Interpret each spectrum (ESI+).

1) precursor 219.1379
large [>40%]	109.065 [C7H9O+], 191.142 [C13H19O+ (loss of CO)], 219.138 [C14H19O2+ (precursor)]
medium [10-40%]	57.070 [C4H9+], 83.049 [C5H7O+], 135.080 [C9H11O+ (loss of C5H8O)], 163.075 [C10H11O2+ (loss of C4H8)], 172.952, 173.133 [C13H17+ (loss of CH2O2)], 201.127 [C14H17O+ (loss of H2O)]
small [<10%]	77.920, 154.973, 161.095 [C11H13O+ (loss of C3H6O)]
Interpretation: Ion formula C14H19O2+; adduct and structure open. Retention 4.9 min.

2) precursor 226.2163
large [>40%]	184.206 [C12H26N+ (loss of C2H2O)], 226.217 [C14H28NO+ (precursor)]
medium [10-40%]	55.055 [C4H7+], 60.045 [C2H6NO+], 69.070 [C5H9+], 83.086 [C6H11+], 97.101 [C7H13+], 111.117 [C8H15+], 220.884
small [<10%]	57.070 [C4H9+], 71.086 [C5H11+], 72.937, 90.947, 157.974, 161.969, 167.180 [C12H23+ (loss of C2H5NO)], 179.955, 180.888, 197.891, 202.972, 203.904, 204.019, 208.882, 215.901, 220.907
Interpretation: Best ion formula, uncertain: C14H28NO+. Retention 11.8 min.

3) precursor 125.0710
large [>40%]	125.071 [C6H9N2O+ (precursor)]
medium [10-40%]	83.060 [C4H7N2+ (loss of C2H2O)], 84.044 [C4H6NO+ (loss of C2H3N)], 106.065
small [<10%]	59.006, 69.070 [C5H9+ (loss of CN2O)], 71.030, 79.054, 84.056, 99.975, 102.956, 107.061 [C6H7N2+ (loss of H2O)], 107.068
Interpretation: Ion formula C6H9N2O+; adduct and structure open. Retention 9.4 min.

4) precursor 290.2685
large [>40%]	242.248 [C15H32NO+ (loss of CH4O2)], 290.268 [C16H36NO3+ (precursor)]
medium [10-40%]	88.076 [C4H10NO+]
small [<10%]	56.050 [C3H6N+], 57.070 [C4H9+], 58.065 [C3H8N+], 74.060 [C3H8NO+], 118.086 [C5H12NO2+], 122.081 [C4H12NO3+], 243.250
Interpretation: Ion formula C16H36NO3+; adduct and structure open. Class: Organonitrogen compounds. Retention 5.1 min.

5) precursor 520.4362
large [>40%]	177.055 [C10H9O3+]
medium [10-40%]	57.070 [C4H9+], 149.060 [C9H9O2+]
small [<10%]	56.048, 71.086 [C5H11+], 87.939, 107.049 [C7H7O+], 123.059, 176.103, 395.381, 516.269
Interpretation: Likely formula C32H54O4 ([M+NH4]+, ion C32H58NO4+). Retention 10.1 min.

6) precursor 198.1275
large [>40%]	91.054 [C7H7+]
medium [10-40%]	74.097, 115.964
small [<10%]	74.931, 198.128 [C14H16N+ (precursor)]
Interpretation: Ion formula C14H16N+; adduct and structure open. Class: Benzene and substituted derivatives. Retention 2.7 min.

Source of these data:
MS platform: Q Exactive
Study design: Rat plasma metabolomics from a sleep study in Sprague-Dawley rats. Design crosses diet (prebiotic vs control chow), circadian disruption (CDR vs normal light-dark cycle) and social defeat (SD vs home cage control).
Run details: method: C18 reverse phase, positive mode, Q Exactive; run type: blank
Title: ONR Primary - Rat - plasma
Keywords: GNPS, ONR, sleep, metabolomics
